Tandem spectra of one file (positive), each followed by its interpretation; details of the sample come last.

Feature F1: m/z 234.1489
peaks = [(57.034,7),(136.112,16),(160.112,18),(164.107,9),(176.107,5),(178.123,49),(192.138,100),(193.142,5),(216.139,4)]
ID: The ion is C14H20NO2+. Eluted at 162 s.
Peak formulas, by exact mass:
  57.034: C3H5O+
  136.112: C9H14N+ (C5H6O2 lost)
  160.112: C11H14N+ (C3H6O2 lost)
  164.107: C10H14NO+ (C4H6O lost)
  176.107: C11H14NO+ (C3H6O lost)
  178.123: C11H16NO+ (C3H4O lost)
  192.138: C12H18NO+ (C2H2O lost)
  216.139: C14H18NO+ (H2O lost)

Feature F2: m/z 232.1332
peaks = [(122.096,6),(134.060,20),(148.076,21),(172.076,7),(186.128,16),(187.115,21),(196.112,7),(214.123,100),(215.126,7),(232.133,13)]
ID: The ion is C14H18NO2+. Eluted at 153 s.
Peak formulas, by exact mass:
  122.096: C8H12N+
  134.060: C8H8NO+ (C6H10O lost)
  148.076: C9H10NO+ (C5H8O lost)
  172.076: C11H10NO+ (C3H8O lost)
  186.128: C13H16N+ (CH2O2 lost)
  196.112: C14H14N+ (2 H2O lost)
  214.123: C14H16NO+ (H2O lost)
  232.133: precursor

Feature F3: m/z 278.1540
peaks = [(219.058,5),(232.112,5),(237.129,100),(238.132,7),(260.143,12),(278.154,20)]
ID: Tentative composition C19H20NO+. Eluted at 201 s.
Peak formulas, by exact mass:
  232.112: C17H14N+ (C2H6O lost)
  237.129: C17H17O+ (C2H3N lost)
  260.143: C19H18N+ (H2O lost)
  278.154: precursor

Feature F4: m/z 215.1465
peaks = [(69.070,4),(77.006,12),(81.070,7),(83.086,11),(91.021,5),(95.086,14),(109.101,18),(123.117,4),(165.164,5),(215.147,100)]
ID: C12H23OS+; most likely C12H22OS as [M+H]+. No structure assigned. Eluted at 198 s.
Peak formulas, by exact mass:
  69.070: C5H9+
  77.006: C2H5OS+
  81.070: C6H9+
  83.086: C6H11+
  91.021: C3H7OS+
  95.086: C7H11+
  109.101: C8H13+
  123.117: C9H15+ (C3H8OS lost)
  165.164: C12H21+ (H2OS lost)
  215.147: precursor

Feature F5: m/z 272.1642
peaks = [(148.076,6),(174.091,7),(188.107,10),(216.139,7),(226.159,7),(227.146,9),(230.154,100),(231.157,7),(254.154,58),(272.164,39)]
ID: C17H22NO2+; most likely C17H21NO2 as [M+H]+. No structure assigned. Eluted at 192 s.
Peak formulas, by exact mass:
  148.076: C9H10NO+
  174.091: C11H12NO+ (C6H10O lost)
  188.107: C12H14NO+ (C5H8O lost)
  216.139: C14H18NO+ (C3H4O lost)
  226.159: C16H20N+ (CH2O2 lost)
  230.154: C15H20NO+ (C2H2O lost)
  254.154: C17H20NO+ (H2O lost)
  272.164: precursor

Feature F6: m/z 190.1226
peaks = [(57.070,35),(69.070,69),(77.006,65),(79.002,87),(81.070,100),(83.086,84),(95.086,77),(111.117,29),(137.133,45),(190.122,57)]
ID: The ion is C12H16NO+. Eluted at 162 s.
Peak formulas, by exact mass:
  57.070: C4H9+
  69.070: C5H9+
  81.070: C6H9+
  83.086: C6H11+
  95.086: C7H11+ (C5H5NO lost)
  190.122: precursor

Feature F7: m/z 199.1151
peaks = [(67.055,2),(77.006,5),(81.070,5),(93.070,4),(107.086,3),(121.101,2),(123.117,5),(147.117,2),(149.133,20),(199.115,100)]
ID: The ion is C11H19OS+. Eluted at 168 s.
Peak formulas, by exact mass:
  67.055: C5H7+
  77.006: C2H5OS+
  81.070: C6H9+
  93.070: C7H9+
  107.086: C8H11+ (C3H8OS lost)
  121.101: C9H13+ (C2H6OS lost)
  123.117: C9H15+ (C2H4OS lost)
  147.117: C11H15+ (H4OS lost)
  149.133: C11H17+ (H2OS lost)
  199.115: precursor

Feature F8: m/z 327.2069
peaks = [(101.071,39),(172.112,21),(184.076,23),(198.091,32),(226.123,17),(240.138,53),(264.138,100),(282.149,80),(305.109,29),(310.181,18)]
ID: C20H27N2O2+; most likely C20H23NO2 as [M+NH4]+. No structure assigned. Eluted at 199 s.
Peak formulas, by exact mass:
  101.071: C4H9N2O+
  172.112: C12H14N+
  184.076: C12H10NO+
  198.091: C13H12NO+
  226.123: C15H16NO+
  240.138: C16H18NO+ (C4H9NO lost)
  264.138: C18H18NO+ (C2H9NO lost)
  282.149: C18H20NO2+ (C2H7N lost)
  310.181: C20H24NO2+ (NH3 lost)

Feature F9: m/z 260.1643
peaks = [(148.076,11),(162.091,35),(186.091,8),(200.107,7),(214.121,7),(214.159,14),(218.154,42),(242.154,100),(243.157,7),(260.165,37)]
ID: The ion is C16H22NO2+. Eluted at 186 s.
Peak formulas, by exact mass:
  148.076: C9H10NO+
  162.091: C10H12NO+ (C6H10O lost)
  186.091: C12H12NO+ (C4H10O lost)
  200.107: C13H14NO+ (C3H8O lost)
  214.159: C15H20N+ (CH2O2 lost)
  218.154: C14H20NO+ (C2H2O lost)
  242.154: C16H20NO+ (H2O lost)
  260.165: precursor

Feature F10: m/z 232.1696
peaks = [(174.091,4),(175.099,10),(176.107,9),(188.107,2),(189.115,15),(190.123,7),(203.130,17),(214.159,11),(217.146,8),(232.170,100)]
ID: The ion is C15H22NO+. Eluted at 199 s.
Peak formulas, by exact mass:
  174.091: C11H12NO+ (C4H10 lost)
  175.099: C11H13NO+•
  176.107: C11H14NO+ (C4H8 lost)
  188.107: C12H14NO+ (C3H8 lost)
  189.115: C12H15NO+•
  190.123: C12H16NO+ (C3H6 lost)
  203.130: C13H17NO+•
  214.159: C15H20N+ (H2O lost)
  217.146: C14H19NO+•
  232.170: precursor

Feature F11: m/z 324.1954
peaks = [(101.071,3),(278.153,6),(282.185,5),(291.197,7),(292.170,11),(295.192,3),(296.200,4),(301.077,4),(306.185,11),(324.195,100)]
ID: Tentative composition C21H26NO2+. Eluted at 170 s.
Peak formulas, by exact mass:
  278.153: C19H20NO+ (C2H6O lost)
  282.185: C19H24NO+ (C2H2O lost)
  292.170: C20H22NO+ (CH4O lost)
  295.192: C20H25NO+•
  296.200: C20H26NO+ (CO lost)
  306.185: C21H24NO+ (H2O lost)
  324.195: precursor

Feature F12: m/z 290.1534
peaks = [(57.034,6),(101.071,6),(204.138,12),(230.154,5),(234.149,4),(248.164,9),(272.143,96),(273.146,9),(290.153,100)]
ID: Tentative composition C20H20NO+. Eluted at 186 s.
Peak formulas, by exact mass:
  57.034: C3H5O+
  272.143: C20H18N+ (H2O lost)
  290.153: precursor

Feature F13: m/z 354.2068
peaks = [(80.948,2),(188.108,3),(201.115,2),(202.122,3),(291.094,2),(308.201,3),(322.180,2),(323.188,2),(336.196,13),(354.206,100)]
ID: The ion is C22H28NO3+. Eluted at 171 s.
Peak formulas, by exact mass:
  188.108: C12H14NO+
  201.115: C13H15NO+•
  202.122: C13H16NO+
  308.201: C21H26NO+ (CH2O2 lost)
  322.180: C21H24NO2+ (CH4O lost)
  323.188: C21H25NO2+•
  336.196: C22H26NO2+ (H2O lost)
  354.206: precursor

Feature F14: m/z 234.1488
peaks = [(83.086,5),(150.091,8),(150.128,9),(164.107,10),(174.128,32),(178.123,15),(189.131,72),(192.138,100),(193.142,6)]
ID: The ion is C14H20NO2+. Eluted at 184 s.
Peak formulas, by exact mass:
  83.086: C6H11+
  150.091: C9H12NO+ (C5H8O lost)
  150.128: C10H16N+ (C4H4O2 lost)
  164.107: C10H14NO+ (C4H6O lost)
  174.128: C12H16N+ (C2H4O2 lost)
  178.123: C11H16NO+ (C3H4O lost)
  192.138: C12H18NO+ (C2H2O lost)

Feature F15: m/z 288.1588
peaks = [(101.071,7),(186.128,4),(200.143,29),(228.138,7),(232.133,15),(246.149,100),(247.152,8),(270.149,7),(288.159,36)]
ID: C17H22NO3+; most likely C17H21NO3 as [M+H]+. No structure assigned. Eluted at 172 s.
Peak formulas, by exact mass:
  186.128: C13H16N+
  200.143: C14H18N+ (C3H4O3 lost)
  228.138: C15H18NO+ (C2H4O2 lost)
  232.133: C14H18NO2+ (C3H4O lost)
  246.149: C15H20NO2+ (C2H2O lost)
  270.149: C17H20NO2+ (H2O lost)
  288.159: precursor

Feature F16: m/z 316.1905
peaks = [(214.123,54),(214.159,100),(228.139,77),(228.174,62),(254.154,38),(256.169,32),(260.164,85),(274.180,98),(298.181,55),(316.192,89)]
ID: The ion is C19H26NO3+. Eluted at 197 s.
Peak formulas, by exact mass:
  214.123: C14H16NO+
  214.159: C15H20N+
  228.139: C15H18NO+ (C4H8O2 lost)
  228.174: C16H22N+ (C3H4O3 lost)
  254.154: C17H20NO+ (C2H6O2 lost)
  256.169: C17H22NO+ (C2H4O2 lost)
  260.164: C16H22NO2+ (C3H4O lost)
  274.180: C17H24NO2+ (C2H2O lost)
  298.181: C19H24NO2+ (H2O lost)
  316.192: precursor

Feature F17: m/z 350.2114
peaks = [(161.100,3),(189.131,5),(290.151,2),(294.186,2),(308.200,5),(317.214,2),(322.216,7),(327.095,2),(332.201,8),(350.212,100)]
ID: Tentative composition C23H28NO2+. Eluted at 183 s.
Peak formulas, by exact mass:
  294.186: C20H24NO+ (C3H4O lost)
  308.200: C21H26NO+ (C2H2O lost)
  322.216: C22H28NO+ (CO lost)
  332.201: C23H26NO+ (H2O lost)
  350.212: precursor

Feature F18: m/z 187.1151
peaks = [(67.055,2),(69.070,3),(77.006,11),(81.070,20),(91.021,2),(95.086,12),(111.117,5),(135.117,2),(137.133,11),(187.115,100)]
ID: The ion is C10H19OS+. Eluted at 149 s.
Peak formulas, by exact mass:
  67.055: C5H7+
  69.070: C5H9+
  77.006: C2H5OS+
  81.070: C6H9+
  91.021: C3H7OS+ (C7H12 lost)
  95.086: C7H11+ (C3H8OS lost)
  111.117: C8H15+ (C2H4OS lost)
  135.117: C10H15+ (H4OS lost)
  137.133: C10H17+ (H2OS lost)
  187.115: precursor

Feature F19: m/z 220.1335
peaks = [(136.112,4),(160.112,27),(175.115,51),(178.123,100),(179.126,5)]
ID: C13H18NO2+; most likely C13H17NO2 as [M+H]+. No structure assigned. Eluted at 167 s.
Peak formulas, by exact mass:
  136.112: C9H14N+ (C4H4O2 lost)
  160.112: C11H14N+ (C2H4O2 lost)
  178.123: C11H16NO+ (C2H2O lost)

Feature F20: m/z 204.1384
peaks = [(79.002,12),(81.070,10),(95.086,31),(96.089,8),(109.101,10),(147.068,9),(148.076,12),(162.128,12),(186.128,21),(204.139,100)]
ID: The ion is C13H18NO+. Eluted at 174 s.
Peak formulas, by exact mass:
  81.070: C6H9+
  95.086: C7H11+
  109.101: C8H13+ (C5H5NO lost)
  147.068: C9H9NO+•
  148.076: C9H10NO+ (C4H8 lost)
  162.128: C11H16N+ (C2H2O lost)
  186.128: C13H16N+ (H2O lost)
  204.139: precursor

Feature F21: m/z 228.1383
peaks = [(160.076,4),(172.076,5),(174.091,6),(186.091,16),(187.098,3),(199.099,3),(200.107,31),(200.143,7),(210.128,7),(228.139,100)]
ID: The ion is C15H18NO+. Eluted at 178 s.
Peak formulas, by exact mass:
  160.076: C10H10NO+ (C5H8 lost)
  172.076: C11H10NO+ (C4H8 lost)
  174.091: C11H12NO+ (C4H6 lost)
  186.091: C12H12NO+ (C3H6 lost)
  187.098: C12H13NO+•
  199.099: C13H13NO+•
  200.107: C13H14NO+ (C2H4 lost)
  200.143: C14H18N+ (CO lost)
  210.128: C15H16N+ (H2O lost)
  228.139: precursor

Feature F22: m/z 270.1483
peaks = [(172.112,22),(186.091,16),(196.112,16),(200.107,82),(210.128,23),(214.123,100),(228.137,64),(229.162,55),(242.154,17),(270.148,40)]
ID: C17H20NO2+; most likely C17H19NO2 as [M+H]+. No structure assigned. Eluted at 205 s.
Peak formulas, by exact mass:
  172.112: C12H14N+ (C5H6O2 lost)
  186.091: C12H12NO+ (C5H8O lost)
  196.112: C14H14N+ (C3H6O2 lost)
  200.107: C13H14NO+ (C4H6O lost)
  210.128: C15H16N+ (C2H4O2 lost)
  214.123: C14H16NO+ (C3H4O lost)
  228.137: C15H18NO+ (C2H2O lost)
  242.154: C16H20NO+ (CO lost)
  270.148: precursor
Structure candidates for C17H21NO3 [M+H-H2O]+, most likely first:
  Etodolac, CCc1cccc2c3c([nH]c12)C(CC)(CC(=O)O)OCC3, p=13%
  none of these, p=87%

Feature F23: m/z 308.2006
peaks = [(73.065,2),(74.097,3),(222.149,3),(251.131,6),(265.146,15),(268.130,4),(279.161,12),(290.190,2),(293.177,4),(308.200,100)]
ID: Tentative composition C21H26NO+. Eluted at 174 s.
Peak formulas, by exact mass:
  73.065: C4H9O+
  74.097: C4H12N+
  251.131: C17H17NO+•
  265.146: C18H19NO+•
  279.161: C19H21NO+•
  290.190: C21H24N+ (H2O lost)
  293.177: C20H23NO+•
  308.200: precursor

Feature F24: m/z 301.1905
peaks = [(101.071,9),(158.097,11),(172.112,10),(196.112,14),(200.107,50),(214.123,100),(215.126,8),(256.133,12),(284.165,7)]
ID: Tentative composition C18H25N2O2+. Eluted at 176 s.
Peak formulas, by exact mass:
  101.071: C4H9N2O+
  158.097: C11H12N+
  172.112: C12H14N+
  196.112: C14H14N+
  200.107: C13H14NO+
  214.123: C14H16NO+ (C4H9NO lost)
  256.133: C16H18NO2+ (C2H7N lost)
  284.165: C18H22NO2+ (NH3 lost)

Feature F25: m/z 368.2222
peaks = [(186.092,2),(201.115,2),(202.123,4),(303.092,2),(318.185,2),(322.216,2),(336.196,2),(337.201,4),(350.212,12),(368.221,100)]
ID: The ion is C23H30NO3+. Eluted at 176 s.
Peak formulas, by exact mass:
  186.092: C12H12NO+
  201.115: C13H15NO+•
  202.123: C13H16NO+
  318.185: C22H24NO+ (CH6O2 lost)
  322.216: C22H28NO+ (CH2O2 lost)
  336.196: C22H26NO2+ (CH4O lost)
  350.212: C23H28NO2+ (H2O lost)
  368.221: precursor

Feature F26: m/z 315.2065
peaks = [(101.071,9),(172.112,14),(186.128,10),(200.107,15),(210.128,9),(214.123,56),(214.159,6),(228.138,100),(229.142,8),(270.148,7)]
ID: The ion is C19H27N2O2+. Eluted at 194 s.
Peak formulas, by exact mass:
  101.071: C4H9N2O+
  172.112: C12H14N+
  186.128: C13H16N+
  200.107: C13H14NO+
  210.128: C15H16N+
  214.123: C14H16NO+
  214.159: C15H20N+
  228.138: C15H18NO+ (C4H9NO lost)
  270.148: C17H20NO2+ (C2H7N lost)

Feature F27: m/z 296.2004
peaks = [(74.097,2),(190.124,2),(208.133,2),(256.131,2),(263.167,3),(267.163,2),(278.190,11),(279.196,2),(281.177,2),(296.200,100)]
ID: The ion is C20H26NO+. Eluted at 170 s.
Peak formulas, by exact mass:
  74.097: C4H12N+
  190.124: C12H16NO+
  263.167: C19H21N+•
  267.163: C18H21NO+•
  278.190: C20H24N+ (H2O lost)
  281.177: C19H23NO+•
  296.200: precursor

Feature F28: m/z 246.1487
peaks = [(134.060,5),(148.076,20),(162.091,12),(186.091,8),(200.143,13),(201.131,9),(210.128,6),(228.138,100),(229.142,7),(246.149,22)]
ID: The ion is C15H20NO2+. Eluted at 168 s.
Peak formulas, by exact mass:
  134.060: C8H8NO+
  148.076: C9H10NO+ (C6H10O lost)
  162.091: C10H12NO+ (C5H8O lost)
  186.091: C12H12NO+ (C3H8O lost)
  200.143: C14H18N+ (CH2O2 lost)
  210.128: C15H16N+ (2 H2O lost)
  228.138: C15H18NO+ (H2O lost)
  246.149: precursor

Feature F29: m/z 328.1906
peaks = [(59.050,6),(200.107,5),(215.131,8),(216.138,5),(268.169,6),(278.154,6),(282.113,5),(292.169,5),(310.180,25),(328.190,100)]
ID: The ion is C20H26NO3+. Eluted at 147 s.
Peak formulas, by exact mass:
  59.050: C3H7O+
  200.107: C13H14NO+
  215.131: C14H17NO+•
  216.138: C14H18NO+
  268.169: C18H22NO+ (C2H4O2 lost)
  278.154: C19H20NO+ (CH6O2 lost)
  292.169: C20H22NO+ (2 H2O lost)
  310.180: C20H24NO2+ (H2O lost)
  328.190: precursor

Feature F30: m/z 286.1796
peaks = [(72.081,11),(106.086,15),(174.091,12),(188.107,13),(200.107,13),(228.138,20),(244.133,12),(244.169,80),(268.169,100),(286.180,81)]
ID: The ion is C18H24NO2+. Eluted at 196 s.
Peak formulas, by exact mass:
  72.081: C4H10N+
  106.086: C4H12NO2+
  174.091: C11H12NO+
  188.107: C12H14NO+ (C6H10O lost)
  200.107: C13H14NO+ (C5H10O lost)
  228.138: C15H18NO+ (C3H6O lost)
  244.133: C15H18NO2+ (C3H6 lost)
  244.169: C16H22NO+ (C2H2O lost)
  268.169: C18H22NO+ (H2O lost)
  286.180: precursor

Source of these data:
Source given for the study: environmental samples
MS platform: Q Exactive
Preparation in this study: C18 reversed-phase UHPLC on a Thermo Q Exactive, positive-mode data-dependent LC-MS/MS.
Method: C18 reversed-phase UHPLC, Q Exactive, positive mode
Title: EMP 500 Metabolomics
Repository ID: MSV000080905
